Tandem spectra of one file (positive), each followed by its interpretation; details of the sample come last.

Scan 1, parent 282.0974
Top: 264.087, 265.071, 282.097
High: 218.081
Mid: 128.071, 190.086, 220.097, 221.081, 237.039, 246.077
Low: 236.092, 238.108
Ion formula C13H16NO6+; adduct and structure open. Confidence 0.98. Elutes at 0.4 min.
Annotated peaks: m/z 128.071 C6H10NO2+; m/z 190.086 C11H12NO2+; m/z 218.081 C12H12NO3+; m/z 220.097 C12H14NO3+; m/z 221.081 C12H13O4+; m/z 236.092 C12H14NO4+; m/z 237.039 C11H9O6+; m/z 238.108 C12H16NO4+; m/z 246.077 C13H12NO4+; m/z 264.087 C13H14NO5+; m/z 265.071 C13H13O6+; m/z 282.097 C13H16NO6+ precursor

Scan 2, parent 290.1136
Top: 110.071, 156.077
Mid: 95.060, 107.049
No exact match. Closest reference: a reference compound, O=C(CCc1ccccc1)NC(Cc1cnc[nH]1)C(=O)O ([M+H]+ 288.1343), shifted by +1.9793 (+O -CH2). (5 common, 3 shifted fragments) Likely C14H15N3O4, observed as [M+H]+. Elutes at 0.6 min.
Annotated peaks: m/z 95.060 C5H7N2+; m/z 107.049 C7H7O+; m/z 110.071 C5H8N3+; m/z 156.077 C6H10N3O2+

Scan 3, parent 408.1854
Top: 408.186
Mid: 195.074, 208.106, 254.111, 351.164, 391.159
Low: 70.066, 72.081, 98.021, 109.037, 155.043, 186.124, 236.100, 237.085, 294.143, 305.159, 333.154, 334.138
C16H27N5NaO6+; most likely C16H27N5O6 as [M+Na]+. No structure assigned. Confidence 0.99. Elutes at 0.5 min.
Annotated peaks: m/z 70.066 C4H8N+; m/z 72.081 C4H10N+; m/z 98.021 C2H5NNaO2+; m/z 109.037 C3H6N2NaO+; m/z 155.043 C4H8N2NaO3+; m/z 186.124 C8H16N3O2+; m/z 195.074 C7H12N2NaO3+; m/z 208.106 C8H15N3NaO2+; m/z 236.100 C9H15N3NaO3+; m/z 237.085 C9H14N2NaO4+; m/z 254.111 C9H17N3NaO4+; m/z 294.143 C12H21N3NaO4+; m/z 305.159 C13H22N4NaO3+; m/z 333.154 C14H22N4NaO4+; m/z 334.138 C14H21N3NaO5+; m/z 351.164 C14H24N4NaO5+; m/z 391.159 C16H24N4NaO6+; m/z 408.186 C16H27N5NaO6+ precursor
Structure candidates for C16H27N5O6 [M+Na]+, most likely first: CC(C)C(NC(=O)C(N)CC(N)=O)C(=O)N1CCCC1C(=O)NCC(=O)O (in silico), p=21%; other, p=79%

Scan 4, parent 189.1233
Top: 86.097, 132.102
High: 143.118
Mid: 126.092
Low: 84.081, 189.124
C8H17N2O3+; most likely C8H16N2O3 as [M+H]+. No structure assigned. Confidence 0.97. Elutes at 0.8 min.
Annotated peaks: m/z 84.081 C5H10N+; m/z 86.097 C5H12N+; m/z 126.092 C7H12NO+; m/z 132.102 C6H14NO2+; m/z 143.118 C7H15N2O+; m/z 189.124 C8H17N2O3+ precursor
Structure candidates for C8H16N2O3 [M+H]+, most likely first: Gly-Ile, CCC(C)C(NC(=O)CN)C(=O)O, p=15%; Gly-Leu, CC(C)CC(NC(=O)CN)C(=O)O, p=12%; other, p=73%

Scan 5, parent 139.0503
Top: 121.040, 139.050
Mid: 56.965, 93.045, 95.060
Level 2: Urocanic acid | C6H6N2O2 | [M+H]+ | n1c[nH]cc1C=CC(=O)O. Elutes at 0.4 min.
Annotated peaks: m/z 93.045 C5H5N2+; m/z 95.060 C5H7N2+; m/z 121.040 C6H5N2O+; m/z 139.050 C6H7N2O2+ precursor

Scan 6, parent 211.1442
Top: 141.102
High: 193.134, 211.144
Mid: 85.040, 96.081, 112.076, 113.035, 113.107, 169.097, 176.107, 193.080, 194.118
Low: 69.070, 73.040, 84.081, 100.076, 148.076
C11H19N2O2+; most likely C11H18N2O2 as [M+H]+. No structure assigned. Confidence 0.82. Elutes at 0.8 min.
Annotated peaks: m/z 69.070 C5H9+; m/z 73.040 C2H5N2O+; m/z 84.081 C5H10N+; m/z 85.040 C3H5N2O+; m/z 96.081 C6H10N+; m/z 100.076 C5H10NO+; m/z 112.076 C6H10NO+; m/z 113.035 C4H5N2O2+; m/z 113.107 C6H13N2+; m/z 141.102 C7H13N2O+; m/z 148.076 C9H10NO+; m/z 169.097 C8H13N2O2+; m/z 176.107 C11H14NO+; m/z 193.134 C11H17N2O+; m/z 194.118 C11H16NO2+; m/z 211.144 C11H19N2O2+ precursor

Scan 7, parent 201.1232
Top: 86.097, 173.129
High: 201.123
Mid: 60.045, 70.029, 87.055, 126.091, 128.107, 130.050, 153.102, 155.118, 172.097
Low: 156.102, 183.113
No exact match. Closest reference: Ser-Ile, CCC(C)C(NC(=O)C(N)CO)C(=O)O ([M+H]+ 219.1339), shifted by -18.0106 (-H2O). 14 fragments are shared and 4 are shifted. Ion formula C9H17N2O3+. The scaffold is a hypothesis. Elutes at 0.6 min.
Annotated peaks: m/z 60.045 C2H6NO+; m/z 70.029 C3H4NO+; m/z 86.097 C5H12N+; m/z 87.055 C3H7N2O+; m/z 126.091 C7H12NO+; m/z 128.107 C7H14NO+; m/z 130.050 C5H8NO3+; m/z 155.118 C8H15N2O+; m/z 172.097 C8H14NO3+; m/z 173.129 C8H17N2O2+; m/z 183.113 C9H15N2O2+; m/z 201.123 C9H17N2O3+ precursor

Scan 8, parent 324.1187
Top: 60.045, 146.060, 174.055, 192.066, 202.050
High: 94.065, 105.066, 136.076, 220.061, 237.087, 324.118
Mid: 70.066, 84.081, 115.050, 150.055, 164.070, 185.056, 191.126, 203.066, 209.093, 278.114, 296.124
C14H18N3O6+; most likely C14H17N3O6 as [M+H]+. No structure assigned. Confidence 0.95. Elutes at 0.7 min.
Annotated peaks: m/z 60.045 C2H6NO+; m/z 70.066 C4H8N+; m/z 84.081 C5H10N+; m/z 94.065 C6H8N+; m/z 105.066 C3H9N2O2+; m/z 115.050 C4H7N2O2+; m/z 136.076 C8H10NO+; m/z 146.060 C9H8NO+; m/z 150.055 C8H8NO2+; m/z 164.070 C9H10NO2+; m/z 174.055 C10H8NO2+; m/z 185.056 C7H9N2O4+; m/z 192.066 C10H10NO3+; m/z 202.050 C11H8NO3+; m/z 203.066 C7H11N2O5+; m/z 209.093 C10H13N2O3+; m/z 220.061 C11H10NO4+; m/z 237.087 C11H13N2O4+; m/z 278.114 C13H16N3O4+; m/z 296.124 C13H18N3O5+; m/z 324.118 C14H18N3O6+ precursor
Structure candidates for C14H17N3O6 [M+H]+, most likely first: NC(CO)C(=O)NC(CC(=O)c1ccccc1NC=O)C(=O)O (in silico), p=16%; Nc1ccccc1C(=O)CC(NC(=O)C(N)CC(=O)O)C(=O)O (in silico), p=3%; other, p=81%

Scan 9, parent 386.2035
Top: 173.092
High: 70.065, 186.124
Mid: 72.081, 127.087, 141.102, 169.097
C16H28N5O6+; most likely C16H27N5O6 as [M+H]+. No structure assigned. Confidence 1.00. Elutes at 0.5 min.
Annotated peaks: m/z 70.065 C4H8N+; m/z 72.081 C4H10N+; m/z 127.087 C6H11N2O+; m/z 141.102 C7H13N2O+; m/z 169.097 C8H13N2O2+; m/z 173.092 C7H13N2O3+; m/z 186.124 C8H16N3O2+
Structure candidates for C16H27N5O6 [M+H]+, most likely first: CC(C)C(NC(=O)C(N)CC(N)=O)C(=O)N1CCCC1C(=O)NCC(=O)O (in silico), p=22%; other, p=78%

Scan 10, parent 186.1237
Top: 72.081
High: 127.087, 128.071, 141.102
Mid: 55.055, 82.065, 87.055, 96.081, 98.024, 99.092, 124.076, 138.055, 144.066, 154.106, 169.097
Best ion formula, uncertain: C8H16N3O2+. Confidence 0.89. Elutes at 0.5 min.
Annotated peaks: m/z 55.055 C4H7+; m/z 72.081 C4H10N+; m/z 82.065 C5H8N+; m/z 87.055 C3H7N2O+; m/z 96.081 C6H10N+; m/z 98.024 C4H4NO2+; m/z 99.092 C5H11N2+; m/z 124.076 C7H10NO+; m/z 127.087 C6H11N2O+; m/z 128.071 C6H10NO2+; m/z 141.102 C7H13N2O+; m/z 169.097 C8H13N2O2+

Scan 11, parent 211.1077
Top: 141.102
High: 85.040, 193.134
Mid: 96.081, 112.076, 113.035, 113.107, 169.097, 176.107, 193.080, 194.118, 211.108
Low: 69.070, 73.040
Ion formula C10H15N2O3+; adduct and structure open. Confidence 0.94. Elutes at 0.8 min.
Annotated peaks: m/z 69.070 C5H9+; m/z 73.040 C2H5N2O+; m/z 85.040 C3H5N2O+; m/z 96.081 C6H10N+; m/z 112.076 C6H10NO+; m/z 113.035 C4H5N2O2+; m/z 113.107 C6H13N2+; m/z 141.102 C7H13N2O+; m/z 169.097 C8H13N2O2+; m/z 211.108 C10H15N2O3+ precursor
Structure candidates for C10H14N2O3 [M+H]+, most likely first: 1-acetyl-3-(2-methylpropylidene)piperazine-2,5-dione, CC(=O)N1CC(=O)NC(=CC(C)C)C1=O, p=15%; other, p=85%

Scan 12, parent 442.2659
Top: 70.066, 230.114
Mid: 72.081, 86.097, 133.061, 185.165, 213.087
C20H36N5O6+; most likely C20H35N5O6 as [M+H]+. No structure assigned. Confidence 1.00. Elutes at 0.7 min.
Annotated peaks: m/z 70.066 C4H8N+; m/z 72.081 C4H10N+; m/z 86.097 C5H12N+; m/z 133.061 C4H9N2O3+; m/z 185.165 C10H21N2O+; m/z 213.087 C9H13N2O4+; m/z 230.114 C9H16N3O4+
Structure candidates for C20H35N5O6 [M+H]+, most likely first: CC(C)CC(N)C(=O)NC(C(=O)N1CCCC1C(=O)NC(CC(N)=O)C(=O)O)C(C)C (in silico), p=7%; CCC(C)C(N)C(=O)NC(C(=O)N1CCCC1C(=O)NC(CC(N)=O)C(=O)O)C(C)C (in silico), p=4%; other, p=89%

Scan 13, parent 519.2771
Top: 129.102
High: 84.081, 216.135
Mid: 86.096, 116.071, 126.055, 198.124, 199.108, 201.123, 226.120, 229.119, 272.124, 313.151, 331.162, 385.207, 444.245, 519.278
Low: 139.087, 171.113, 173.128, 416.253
C21H39N6O9+; most likely C21H38N6O9 as [M+H]+. No structure assigned. Confidence 0.99. Elutes at 0.6 min.
Annotated peaks: m/z 84.081 C5H10N+; m/z 86.096 C5H12N+; m/z 116.071 C5H10NO2+; m/z 126.055 C6H8NO2+; m/z 129.102 C6H13N2O+; m/z 139.087 C7H11N2O+; m/z 171.113 C8H15N2O2+; m/z 173.128 C8H17N2O2+; m/z 198.124 C9H16N3O2+; m/z 199.108 C9H15N2O3+; m/z 201.123 C9H17N2O3+; m/z 216.135 C9H18N3O3+; m/z 226.120 C10H16N3O3+; m/z 229.119 C10H17N2O4+; m/z 272.124 C11H18N3O5+; m/z 331.162 C13H23N4O6+; m/z 385.207 C17H29N4O6+; m/z 444.245 C19H34N5O7+; m/z 519.278 C21H39N6O9+ precursor

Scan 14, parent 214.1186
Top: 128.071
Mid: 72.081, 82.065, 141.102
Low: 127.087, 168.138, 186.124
Best ion formula, uncertain: C9H16N3O3+. Confidence 0.78. Elutes at 0.6 min.
Annotated peaks: m/z 72.081 C4H10N+; m/z 82.065 C5H8N+; m/z 127.087 C6H11N2O+; m/z 128.071 C6H10NO2+; m/z 141.102 C7H13N2O+; m/z 186.124 C8H16N3O2+

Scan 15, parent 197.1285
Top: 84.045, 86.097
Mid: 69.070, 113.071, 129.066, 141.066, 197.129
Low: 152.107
Ion formula C10H17N2O2+; adduct and structure open. Confidence 0.93. Elutes at 0.7 min.
Annotated peaks: m/z 69.070 C5H9+; m/z 84.045 C4H6NO+; m/z 86.097 C5H12N+; m/z 113.071 C5H9N2O+; m/z 129.066 C5H9N2O2+; m/z 141.066 C6H9N2O2+; m/z 152.107 C9H14NO+; m/z 197.129 C10H17N2O2+ precursor

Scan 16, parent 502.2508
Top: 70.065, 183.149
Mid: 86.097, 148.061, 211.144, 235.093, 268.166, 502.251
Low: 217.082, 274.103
C21H36N5O9+; most likely C21H35N5O9 as [M+H]+. No structure assigned. Confidence 1.00. Elutes at 0.6 min.
Annotated peaks: m/z 70.065 C4H8N+; m/z 86.097 C5H12N+; m/z 148.061 C5H10NO4+; m/z 183.149 C10H19N2O+; m/z 211.144 C11H19N2O2+; m/z 217.082 C8H13N2O5+; m/z 235.093 C8H15N2O6+; m/z 268.166 C13H22N3O3+; m/z 274.103 C10H16N3O6+; m/z 502.251 C21H36N5O9+ precursor
Structure candidates for C21H35N5O9 [M+H]+, most likely first: CCC(C)C(NC(=O)C1CCCN1)C(=O)NCC(=O)NC(CO)C(=O)NC(CCC(=O)O)C(=O)O (in silico), p=7%; CC(C)CC(NC(=O)C1CCCN1)C(=O)NCC(=O)NC(CO)C(=O)NC(CCC(=O)O)C(=O)O (in silico), p=3%; other, p=90%

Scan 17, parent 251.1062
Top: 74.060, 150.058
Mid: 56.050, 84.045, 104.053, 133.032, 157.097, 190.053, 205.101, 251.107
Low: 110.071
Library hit: Thr-Met; C9H18N2O4S; [M+H]+; CSCCC(NC(=O)C(N)C(C)O)C(=O)O. Elutes at 0.4 min.
Annotated peaks: m/z 56.050 C3H6N+; m/z 74.060 C3H8NO+; m/z 84.045 C4H6NO+; m/z 104.053 C4H10NS+; m/z 133.032 C5H9O2S+ (piece *C(CCSC)C(=O)O); m/z 150.058 C5H12NO2S+ (piece *NC(CCSC)C(=O)O); m/z 157.097 C7H13N2O2+; m/z 190.053 C7H12NO3S+; m/z 205.101 C8H17N2O2S+; m/z 251.107 C9H19N2O4S+ precursor

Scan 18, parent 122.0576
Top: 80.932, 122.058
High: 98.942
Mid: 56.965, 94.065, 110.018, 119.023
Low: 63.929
No confident match or formula. Elutes at 0.5 min.

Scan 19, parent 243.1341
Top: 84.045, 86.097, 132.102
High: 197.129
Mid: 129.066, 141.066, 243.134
Level 3: related to the [M+H]+ ion of Pyroglutamylvaline, CC(C)C(NC(=O)C1CCC(=O)N1)C(=O)O, with +CH2 (+14.0157 Da). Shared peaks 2, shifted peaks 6. Formula C11H18N2O4, [M+H]+. Reads as one more CH2 (methylated form or homolog). The formula is firmer than the structure. Elutes at 0.8 min.
Annotated peaks: m/z 84.045 C4H6NO+; m/z 86.097 C5H12N+; m/z 129.066 C5H9N2O2+; m/z 132.102 C6H14NO2+; m/z 197.129 C10H17N2O2+; m/z 243.134 C11H19N2O4+ precursor

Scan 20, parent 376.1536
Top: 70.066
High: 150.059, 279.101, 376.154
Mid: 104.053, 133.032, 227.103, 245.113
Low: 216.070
C15H26N3O6S+; most likely C15H25N3O6S as [M+H]+. No structure assigned. Confidence 1.00. Elutes at 0.6 min.
Annotated peaks: m/z 70.066 C4H8N+; m/z 104.053 C4H10NS+; m/z 133.032 C5H9O2S+; m/z 150.059 C5H12NO2S+; m/z 216.070 C9H14NO3S+; m/z 227.103 C10H15N2O4+; m/z 245.113 C10H17N2O5+; m/z 279.101 C10H19N2O5S+; m/z 376.154 C15H26N3O6S+ precursor
Structure candidates for C15H25N3O6S [M+H]+, most likely first: CSCCC(NC(=O)CCC(NC(=O)C1CCCN1)C(=O)O)C(=O)O (in silico), p=21%; other, p=79%

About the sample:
Source given for the study: Bacteria
MS platform: Q Exactive
Preparation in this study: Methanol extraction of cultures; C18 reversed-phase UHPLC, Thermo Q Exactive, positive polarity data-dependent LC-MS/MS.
Treatment: iron added
Strain: JB182
Study: Cheese culture extracts 20190516
Accession: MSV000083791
